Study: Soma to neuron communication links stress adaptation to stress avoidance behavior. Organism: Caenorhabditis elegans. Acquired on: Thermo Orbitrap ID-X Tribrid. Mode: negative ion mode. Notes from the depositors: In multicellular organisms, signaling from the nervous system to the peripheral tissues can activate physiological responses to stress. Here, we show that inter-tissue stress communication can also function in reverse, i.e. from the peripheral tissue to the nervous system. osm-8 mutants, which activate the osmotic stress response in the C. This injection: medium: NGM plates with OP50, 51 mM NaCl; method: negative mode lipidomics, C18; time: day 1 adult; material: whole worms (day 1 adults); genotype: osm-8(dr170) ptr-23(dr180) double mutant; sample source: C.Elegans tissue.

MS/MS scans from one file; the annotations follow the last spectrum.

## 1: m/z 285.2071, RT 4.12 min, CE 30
59.0138, 94.9% <C2H3O2->; 87.0091, 39.8% <C3H3O3->; 104.0945, 27.7%; 154.9363, 24.6%; 237.1819, 27.8%; 285.2079, 100.0% <C16H29O4- (precursor)>.
## 2: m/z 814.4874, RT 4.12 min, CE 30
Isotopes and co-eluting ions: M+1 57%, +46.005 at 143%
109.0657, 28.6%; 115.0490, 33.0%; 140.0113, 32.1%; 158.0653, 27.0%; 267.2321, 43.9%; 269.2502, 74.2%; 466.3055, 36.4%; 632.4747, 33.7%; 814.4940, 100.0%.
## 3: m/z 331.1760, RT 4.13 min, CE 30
57.0345, 10.7% <C3H5O->; 59.0138, 100.0% <C2H3O2->; 87.0089, 11.1% <C3H3O3->; 244.7530, 8.4%; 271.1178, 13.4% <C13H19O6->; 288.8328, 8.1%; 331.1772, 22.1% <C16H27O7- (precursor)>.
## 4: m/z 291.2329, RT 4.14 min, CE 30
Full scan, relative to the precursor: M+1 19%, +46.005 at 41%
57.0345, 12.0% <C3H5O->; 59.0137, 20.2% <C2H3O2->; 87.9476, 8.2%; 291.2329, 100.0% <C19H31O2- (precursor)>.
## 5: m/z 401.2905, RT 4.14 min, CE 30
59.0138, 100.0% <C2H3O2->; 110.8874, 11.9%; 168.9236, 10.9%; 255.2338, 36.5% <C16H31O2->.
## 6: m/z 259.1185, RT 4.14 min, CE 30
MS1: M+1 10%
57.0344, 18.7% <C3H5O->; 59.0138, 83.1% <C2H3O2->; 73.0294, 19.9% <C3H5O2->; 87.0086, 100.0% <C3H3O3->; 127.0767, 15.5% <C7H11O2->; 143.0714, 20.7% <C7H11O3->; 183.0798, 14.9%; 215.9663, 14.0%; 259.1195, 93.5% <C12H19O6- (precursor)>.
## 7: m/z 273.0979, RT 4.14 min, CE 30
59.0138, 100.0% <C2H3O2->; 87.0087, 41.1% <C3H3O3->; 116.0304, 17.3%; 137.0461, 19.4% <C4H9O5->; 169.0877, 24.3% <C9H13O3->; 213.0769, 94.1% <C10H13O5->; 223.2436, 18.0%; 255.1257, 19.9%; 273.0983, 57.2% <C12H17O7- (precursor)>.
## 8: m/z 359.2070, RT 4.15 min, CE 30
59.0138, 100.0% <C2H3O2->; 78.8828, 12.1%; 87.0090, 23.9% <C3H3O3->; 96.1001, 11.4%; 97.0662, 13.8% <C6H9O->; 255.1220, 13.4%; 272.1206, 13.4%.

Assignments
1 (285.2071): Composition C16H29O4-; not identified further.
2 (814.4874): No annotation.
3 (331.1760): Composition C16H27O7-; not identified further.
4 (291.2329): Composition C19H31O2-; not identified further.
5 (401.2905): Composition C22H41O6-; not identified further.
6 (259.1185): Composition C12H19O6-; not identified further.
7 (273.0979): Composition C12H17O7-; not identified further.
8 (359.2070): Composition C18H31O7-; not identified further.
